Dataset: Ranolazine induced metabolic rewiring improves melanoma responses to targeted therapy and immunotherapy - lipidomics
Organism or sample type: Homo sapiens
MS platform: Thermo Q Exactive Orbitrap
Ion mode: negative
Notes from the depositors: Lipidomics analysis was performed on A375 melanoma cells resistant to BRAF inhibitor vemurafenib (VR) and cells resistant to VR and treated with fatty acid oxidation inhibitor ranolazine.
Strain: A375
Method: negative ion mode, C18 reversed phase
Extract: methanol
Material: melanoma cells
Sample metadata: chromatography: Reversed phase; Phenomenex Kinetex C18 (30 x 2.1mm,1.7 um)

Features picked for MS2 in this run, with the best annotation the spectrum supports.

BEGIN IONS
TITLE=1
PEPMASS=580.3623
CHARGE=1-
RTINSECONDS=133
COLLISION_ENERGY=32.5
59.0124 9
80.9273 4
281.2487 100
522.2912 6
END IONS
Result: Ion formula C28H55NO9P-; adduct and structure open. (p = 0.92).
Assigned peaks: 281.2487 = C18H33O2-

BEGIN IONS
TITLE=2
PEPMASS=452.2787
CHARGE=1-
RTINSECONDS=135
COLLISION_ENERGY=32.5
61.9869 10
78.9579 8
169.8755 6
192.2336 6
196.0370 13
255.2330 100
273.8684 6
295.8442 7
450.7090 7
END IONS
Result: lysophosphatidylethanolamine; LPE 16:0; C21H44NO7P; [M-H]-. Branching and the place of the chain on the backbone are not determined.
Assigned peaks: 196.0370 = C5H11NO5P-; 255.2330 = C16H31O2-

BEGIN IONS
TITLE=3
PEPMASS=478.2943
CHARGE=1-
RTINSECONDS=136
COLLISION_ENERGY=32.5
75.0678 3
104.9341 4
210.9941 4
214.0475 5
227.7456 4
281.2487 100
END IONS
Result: Lipid: LPE 18:1 (C23H46NO7P, [M-H]-).
Assigned peaks: 214.0475 = C5H13NO6P-; 281.2487 = C18H33O2-

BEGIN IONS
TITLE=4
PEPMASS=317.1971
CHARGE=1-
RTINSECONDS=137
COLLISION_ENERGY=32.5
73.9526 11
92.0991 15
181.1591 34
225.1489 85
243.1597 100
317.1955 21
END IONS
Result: Ion formula C16H29O6-; adduct and structure open. (p = 1.00).
Assigned peaks: 181.1591 = C12H21O-; 225.1489 = C13H21O3-; 243.1597 = C13H23O4-; 317.1955 = C16H29O6- precursor

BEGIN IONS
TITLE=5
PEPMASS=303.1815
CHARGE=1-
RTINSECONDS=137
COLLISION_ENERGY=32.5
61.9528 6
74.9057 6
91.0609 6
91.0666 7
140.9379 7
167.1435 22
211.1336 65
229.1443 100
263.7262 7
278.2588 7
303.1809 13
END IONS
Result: Ion formula C15H27O6-; adduct and structure open. (p = 1.00).
Assigned peaks: 167.1435 = C11H19O-; 211.1336 = C12H19O3-; 229.1443 = C12H21O4-; 303.1809 = C15H27O6- precursor

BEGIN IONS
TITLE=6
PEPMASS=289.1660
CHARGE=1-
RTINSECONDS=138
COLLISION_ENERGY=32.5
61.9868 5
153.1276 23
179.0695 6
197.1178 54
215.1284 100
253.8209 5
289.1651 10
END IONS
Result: Ion formula C14H25O6-; adduct and structure open. (p = 1.00).
Assigned peaks: 153.1276 = C10H17O-; 197.1178 = C11H17O3-; 215.1284 = C11H19O4-; 289.1651 = C14H25O6- precursor

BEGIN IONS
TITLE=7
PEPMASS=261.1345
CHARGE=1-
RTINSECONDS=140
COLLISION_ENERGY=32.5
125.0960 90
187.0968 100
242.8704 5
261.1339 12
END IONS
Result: Ion formula C12H21O6-; adduct and structure open. (p = 0.98).
Assigned peaks: 187.0968 = C9H15O4-; 261.1339 = C12H21O6- precursor

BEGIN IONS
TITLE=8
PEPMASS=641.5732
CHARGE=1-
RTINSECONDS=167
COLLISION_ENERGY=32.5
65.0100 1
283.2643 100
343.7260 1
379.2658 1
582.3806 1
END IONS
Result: Ion formula C39H77O6-; adduct and structure open. (p = 0.90).
Assigned peaks: 283.2643 = C18H35O2-

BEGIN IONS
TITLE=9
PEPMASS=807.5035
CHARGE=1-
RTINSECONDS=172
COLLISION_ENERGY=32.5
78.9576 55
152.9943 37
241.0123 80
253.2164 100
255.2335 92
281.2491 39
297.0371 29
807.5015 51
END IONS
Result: Fragments are those of a phosphatidylinositol. Mass fits PI 16:0_16:1, C41H77O13P, as [M-H]-. Double-bond positions are not determined.
Assigned peaks: 241.0123 = C6H10O8P-; 253.2164 = C16H29O2-; 255.2335 = C16H31O2-; 281.2491 = C18H33O2-; 297.0371 = C9H14O9P-; 807.5015 = C41H76O13P- precursor

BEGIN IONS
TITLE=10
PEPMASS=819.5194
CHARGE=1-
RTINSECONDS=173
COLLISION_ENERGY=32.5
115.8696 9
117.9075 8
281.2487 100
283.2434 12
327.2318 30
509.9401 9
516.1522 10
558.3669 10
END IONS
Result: Ion C46H76O10P-, likely [M-H]- of C46H77O10P; structure open. Likely class: Glycerophospholipids. (p = 0.97).
Assigned peaks: 281.2487 = C18H33O2-; 283.2434 = C21H31-; 327.2318 = C22H31O2-; 558.3669 = C30H55O7P-•

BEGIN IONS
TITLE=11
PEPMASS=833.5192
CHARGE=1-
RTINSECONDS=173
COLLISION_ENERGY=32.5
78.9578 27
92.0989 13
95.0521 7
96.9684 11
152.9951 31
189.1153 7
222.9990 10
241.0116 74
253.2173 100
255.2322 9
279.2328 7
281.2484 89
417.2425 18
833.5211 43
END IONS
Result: [M-H]- of PI 16:1_18:1, C43H79O13P (rule-based lipid annotation). Double-bond positions are not determined.
Assigned peaks: 152.9951 = C3H6O5P-; 241.0116 = C6H10O8P-; 253.2173 = C16H29O2-; 255.2322 = C16H31O2-; 279.2328 = C18H31O2-; 281.2484 = C18H33O2-; 417.2425 = C28H33O3-; 833.5211 = C43H78O13P- precursor

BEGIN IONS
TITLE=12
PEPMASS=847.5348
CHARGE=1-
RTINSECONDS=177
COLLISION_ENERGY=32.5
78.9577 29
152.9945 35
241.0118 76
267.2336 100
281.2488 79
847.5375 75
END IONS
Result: phosphatidylinositol; PI 17:1_18:1; C44H81O13P; [M-H]-. Chain lengths come from the fragments; sn-positions and double-bond positions are open.
Assigned peaks: 241.0118 = C6H10O8P-; 267.2336 = C17H31O2-; 281.2488 = C18H33O2-; 847.5375 = C44H80O13P- precursor

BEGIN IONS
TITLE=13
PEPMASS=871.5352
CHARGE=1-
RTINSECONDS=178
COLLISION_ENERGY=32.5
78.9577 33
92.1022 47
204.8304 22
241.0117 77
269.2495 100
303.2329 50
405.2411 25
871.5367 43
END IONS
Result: Fragments are those of a phosphatidylinositol. Mass fits PI 17:0_20:4, C46H81O13P, as [M-H]-.
Assigned peaks: 241.0117 = C6H10O8P-; 303.2329 = C20H31O2-; 405.2411 = C20H38O6P-; 871.5367 = C46H80O13P- precursor

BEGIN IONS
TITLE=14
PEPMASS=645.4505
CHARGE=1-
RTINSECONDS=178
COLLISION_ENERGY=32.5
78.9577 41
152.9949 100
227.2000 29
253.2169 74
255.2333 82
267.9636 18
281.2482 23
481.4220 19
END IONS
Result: PA 16:0_16:1, C35H67O8P, [M-H]-; phosphatidic acid by its class-specific fragments.
Assigned peaks: 152.9949 = C3H6O5P-; 253.2169 = C16H29O2-; 255.2333 = C16H31O2-; 281.2482 = C18H33O2-

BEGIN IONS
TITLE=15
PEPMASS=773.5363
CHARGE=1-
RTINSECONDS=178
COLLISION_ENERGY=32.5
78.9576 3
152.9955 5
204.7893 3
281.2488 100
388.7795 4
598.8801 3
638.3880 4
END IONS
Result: Head-group and chain ions give phosphatidylglycerol (or its isomer BMP): PG 18:1_18:1, C42H79O10P, [M-H]-.
Assigned peaks: 152.9955 = C3H6O5P-; 281.2488 = C18H33O2-

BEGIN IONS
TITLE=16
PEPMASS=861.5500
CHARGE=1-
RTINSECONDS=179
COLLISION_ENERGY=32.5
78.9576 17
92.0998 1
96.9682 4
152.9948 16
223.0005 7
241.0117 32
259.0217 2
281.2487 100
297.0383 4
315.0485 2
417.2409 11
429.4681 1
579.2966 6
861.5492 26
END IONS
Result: PI 18:1_18:1, C45H83O13P, [M-H]-; phosphatidylinositol by its class-specific fragments.
Assigned peaks: 152.9948 = C3H6O5P-; 223.0005 = C6H8O7P-; 241.0117 = C6H10O8P-; 281.2487 = C18H33O2-; 297.0383 = C9H14O9P-; 417.2409 = C21H38O6P-; 861.5492 = C45H82O13P- precursor

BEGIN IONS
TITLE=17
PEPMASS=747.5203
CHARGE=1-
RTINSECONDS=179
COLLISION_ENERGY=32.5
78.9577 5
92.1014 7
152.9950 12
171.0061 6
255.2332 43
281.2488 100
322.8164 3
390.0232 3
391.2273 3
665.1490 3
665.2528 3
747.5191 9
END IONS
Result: Lipid: PG 16:0_18:1 (C40H77O10P, [M-H]-). Chain lengths come from the fragments; sn-positions and double-bond positions are open.
Assigned peaks: 152.9950 = C3H6O5P-; 171.0061 = C3H8O6P-; 255.2332 = C16H31O2-; 281.2488 = C18H33O2-; 747.5191 = C40H76O10P- precursor

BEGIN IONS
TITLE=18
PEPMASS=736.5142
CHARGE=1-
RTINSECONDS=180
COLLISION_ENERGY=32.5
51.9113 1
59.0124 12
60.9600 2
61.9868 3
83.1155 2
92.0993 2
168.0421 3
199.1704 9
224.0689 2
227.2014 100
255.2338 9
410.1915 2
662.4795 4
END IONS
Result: Fragments are those of a phosphatidylcholine. Mass fits PC 14:0_14:0, C36H72NO8P, as [M+CH3COO]-. The spectrum gives chain length, not branching or attachment site.
Assigned peaks: 199.1704 = C12H23O2-; 227.2014 = C14H27O2-

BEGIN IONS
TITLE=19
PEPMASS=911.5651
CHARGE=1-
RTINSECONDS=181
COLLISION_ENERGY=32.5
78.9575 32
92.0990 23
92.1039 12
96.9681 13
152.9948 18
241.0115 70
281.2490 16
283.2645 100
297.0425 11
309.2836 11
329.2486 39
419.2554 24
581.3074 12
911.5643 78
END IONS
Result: phosphatidylinositol; PI 18:0_22:5; C49H85O13P; [M-H]-. Chain lengths come from the fragments; sn-positions and double-bond positions are open.
Assigned peaks: 152.9948 = C3H6O5P-; 241.0115 = C6H10O8P-; 281.2490 = C18H33O2-; 283.2645 = C18H35O2-; 329.2486 = C22H33O2-; 419.2554 = C21H40O6P-; 581.3074 = C27H50O11P-; 911.5643 = C49H84O13P- precursor

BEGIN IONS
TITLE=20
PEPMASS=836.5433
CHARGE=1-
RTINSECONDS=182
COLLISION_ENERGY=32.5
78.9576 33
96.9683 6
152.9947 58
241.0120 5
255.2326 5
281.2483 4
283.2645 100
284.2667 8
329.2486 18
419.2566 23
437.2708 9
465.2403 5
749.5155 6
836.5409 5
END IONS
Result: phosphatidylserine; PS 18:0_22:5; C46H80NO10P; [M-H]-.
Assigned peaks: 152.9947 = C3H6O5P-; 241.0120 = C6H10O8P-; 255.2326 = C16H31O2-; 281.2483 = C18H33O2-; 283.2645 = C18H35O2-; 329.2486 = C22H33O2-; 419.2566 = C21H40O6P-; 465.2403 = C25H38O6P-; 836.5409 = C46H79NO10P- precursor

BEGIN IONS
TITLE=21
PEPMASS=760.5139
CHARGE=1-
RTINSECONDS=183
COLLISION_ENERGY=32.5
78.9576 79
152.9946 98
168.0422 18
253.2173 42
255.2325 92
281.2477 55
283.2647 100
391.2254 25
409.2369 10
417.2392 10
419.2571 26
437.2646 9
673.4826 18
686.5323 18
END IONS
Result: PS 34:1, C40H76NO10P, [M-H]-; phosphatidylserine by its class-specific fragments.
Assigned peaks: 168.0422 = C4H11NO4P-; 253.2173 = C16H29O2-; 255.2325 = C16H31O2-; 281.2477 = C18H33O2-; 283.2647 = C18H35O2-; 391.2254 = C19H36O6P-; 419.2571 = C21H40O6P-

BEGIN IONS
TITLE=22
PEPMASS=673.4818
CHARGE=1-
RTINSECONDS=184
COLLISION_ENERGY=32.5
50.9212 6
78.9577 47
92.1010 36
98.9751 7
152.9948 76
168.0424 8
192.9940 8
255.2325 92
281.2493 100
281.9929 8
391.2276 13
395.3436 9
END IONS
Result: Lipid: PA 16:0_18:1 (C37H71O8P, [M-H]-). Possibly an in-source product of 21.
Assigned peaks: 152.9948 = C3H6O5P-; 255.2325 = C16H31O2-; 281.2493 = C18H33O2-

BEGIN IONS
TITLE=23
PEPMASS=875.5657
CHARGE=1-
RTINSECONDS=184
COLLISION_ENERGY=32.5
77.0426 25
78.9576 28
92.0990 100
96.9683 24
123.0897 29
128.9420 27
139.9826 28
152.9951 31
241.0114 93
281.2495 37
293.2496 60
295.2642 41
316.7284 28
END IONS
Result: Fragments are those of a phosphatidylinositol. Mass fits PI 18:1_19:1, C46H85O13P, as [M-H]-. Chain lengths come from the fragments; sn-positions and double-bond positions are open.
Assigned peaks: 152.9951 = C3H6O5P-; 241.0114 = C6H10O8P-; 295.2642 = C19H35O2-

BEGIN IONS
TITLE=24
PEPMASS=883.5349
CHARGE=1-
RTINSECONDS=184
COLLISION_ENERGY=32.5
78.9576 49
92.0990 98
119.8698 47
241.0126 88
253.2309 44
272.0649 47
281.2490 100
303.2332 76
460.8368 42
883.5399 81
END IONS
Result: Fragments are those of a phosphatidylinositol. Mass fits PI 18:1_20:4, C47H81O13P, as [M-H]-.
Assigned peaks: 241.0126 = C6H10O8P-; 281.2490 = C18H33O2-; 303.2332 = C20H31O2-; 883.5399 = C47H80O13P- precursor

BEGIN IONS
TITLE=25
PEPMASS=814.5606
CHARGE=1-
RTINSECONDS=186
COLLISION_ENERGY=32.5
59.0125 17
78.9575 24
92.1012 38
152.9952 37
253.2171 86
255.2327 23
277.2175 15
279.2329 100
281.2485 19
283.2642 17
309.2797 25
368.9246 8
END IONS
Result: Ion C44H81NO10P-, likely [M+CH3COO]- of C42H78NO8P; structure open. Likely class: Glycerophospholipids. (p = 0.93).
Assigned peaks: 152.9952 = C3H6O5P-; 253.2171 = C16H29O2-; 255.2327 = C16H31O2-; 277.2175 = C18H29O2-; 279.2329 = C18H31O2-; 281.2485 = C18H33O2-; 283.2642 = C18H35O2-; 309.2797 = C20H37O2-

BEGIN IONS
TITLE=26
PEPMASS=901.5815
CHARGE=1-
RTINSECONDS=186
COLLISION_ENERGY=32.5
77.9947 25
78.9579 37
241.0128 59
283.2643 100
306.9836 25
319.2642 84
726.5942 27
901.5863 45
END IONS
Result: Lipid: PI 18:0_21:3 (C48H87O13P, [M-H]-). Chain lengths come from the fragments; sn-positions and double-bond positions are open.
Assigned peaks: 283.2643 = C18H35O2-; 319.2642 = C21H35O2-; 901.5863 = C48H86O13P- precursor

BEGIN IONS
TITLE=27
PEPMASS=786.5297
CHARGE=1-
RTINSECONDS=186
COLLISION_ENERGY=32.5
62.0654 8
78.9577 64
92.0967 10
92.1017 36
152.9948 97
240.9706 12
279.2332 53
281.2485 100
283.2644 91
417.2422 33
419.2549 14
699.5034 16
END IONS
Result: Ion C42H77NO10P-, likely [M-H]- of C42H78NO10P; structure open. Likely class: Glycerophospholipids. (p = 0.97).
Assigned peaks: 152.9948 = C3H6O5P-; 279.2332 = C18H31O2-; 281.2485 = C18H33O2-; 283.2644 = C18H35O2-; 417.2422 = C28H33O3-

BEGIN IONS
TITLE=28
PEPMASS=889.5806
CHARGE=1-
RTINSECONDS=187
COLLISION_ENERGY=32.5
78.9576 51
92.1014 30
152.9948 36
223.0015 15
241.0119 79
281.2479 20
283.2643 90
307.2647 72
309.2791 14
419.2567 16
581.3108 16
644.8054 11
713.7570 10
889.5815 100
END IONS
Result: Fragments are those of a phosphatidylinositol. Mass fits PI 18:0_20:2, C47H87O13P, as [M-H]-. Double-bond positions are not determined.
Assigned peaks: 152.9948 = C3H6O5P-; 223.0015 = C6H8O7P-; 241.0119 = C6H10O8P-; 281.2479 = C18H33O2-; 283.2643 = C18H35O2-; 307.2647 = C20H35O2-; 309.2791 = C20H37O2-; 419.2567 = C21H40O6P-; 581.3108 = C27H50O11P-; 889.5815 = C47H86O13P- precursor

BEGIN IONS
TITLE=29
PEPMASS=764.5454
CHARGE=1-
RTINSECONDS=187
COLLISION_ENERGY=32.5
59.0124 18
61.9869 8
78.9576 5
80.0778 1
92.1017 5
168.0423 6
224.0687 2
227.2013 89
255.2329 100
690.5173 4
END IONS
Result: Ion C40H79NO10P-, likely [M+CH3COO]- of C38H76NO8P; structure open. (p = 0.99).
Assigned peaks: 168.0423 = C4H11NO4P-; 227.2013 = C14H27O2-; 255.2329 = C16H31O2-

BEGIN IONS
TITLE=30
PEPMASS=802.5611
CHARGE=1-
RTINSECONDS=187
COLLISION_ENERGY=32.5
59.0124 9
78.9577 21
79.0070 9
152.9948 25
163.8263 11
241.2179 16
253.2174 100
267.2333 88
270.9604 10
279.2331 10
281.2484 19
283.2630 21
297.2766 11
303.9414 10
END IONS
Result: Ion C43H81NO10P-, likely [M+HCOO]- of C42H80NO8P; structure open. Likely class: Glycerophospholipids. (p = 0.96).
Assigned peaks: 152.9948 = C3H6O5P-; 241.2179 = C15H29O2-; 253.2174 = C16H29O2-; 267.2333 = C17H31O2-; 279.2331 = C18H31O2-; 281.2484 = C18H33O2-; 283.2630 = C18H35O2-

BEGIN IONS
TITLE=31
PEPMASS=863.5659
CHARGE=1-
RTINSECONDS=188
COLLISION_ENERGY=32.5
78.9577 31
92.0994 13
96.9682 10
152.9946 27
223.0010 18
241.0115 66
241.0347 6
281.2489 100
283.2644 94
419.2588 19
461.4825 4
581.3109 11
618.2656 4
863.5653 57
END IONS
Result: phosphatidylinositol; PI 18:0_18:1; C45H85O13P; [M-H]-.
Assigned peaks: 223.0010 = C6H8O7P-; 241.0115 = C6H10O8P-; 241.0347 = C10H9O7-; 281.2489 = C18H33O2-; 283.2644 = C18H35O2-; 419.2588 = C28H35O3-; 863.5653 = C45H84O13P- precursor

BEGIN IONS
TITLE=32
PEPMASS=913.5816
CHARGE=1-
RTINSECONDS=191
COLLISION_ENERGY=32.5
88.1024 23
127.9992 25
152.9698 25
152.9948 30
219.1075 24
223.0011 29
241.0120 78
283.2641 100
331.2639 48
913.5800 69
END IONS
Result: PI 18:0_22:4, C49H87O13P, [M-H]-; phosphatidylinositol by its class-specific fragments.
Assigned peaks: 152.9948 = C3H6O5P-; 223.0011 = C6H8O7P-; 241.0120 = C6H10O8P-; 283.2641 = C18H35O2-; 331.2639 = C22H35O2-; 913.5800 = C49H86O13P- precursor

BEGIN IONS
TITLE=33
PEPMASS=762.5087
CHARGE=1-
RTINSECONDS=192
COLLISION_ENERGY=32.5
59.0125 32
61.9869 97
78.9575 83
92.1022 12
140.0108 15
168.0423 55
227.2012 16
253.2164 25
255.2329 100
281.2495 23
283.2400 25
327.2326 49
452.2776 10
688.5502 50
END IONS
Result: PE 16:0_22:6, C43H74NO8P, [M-H]-; phosphatidylethanolamine by its class-specific fragments.
Assigned peaks: 140.0108 = C2H7NO4P-; 168.0423 = C4H11NO4P-; 227.2012 = C14H27O2-; 253.2164 = C16H29O2-; 255.2329 = C16H31O2-; 327.2326 = C22H31O2-; 452.2776 = C21H43NO7P-
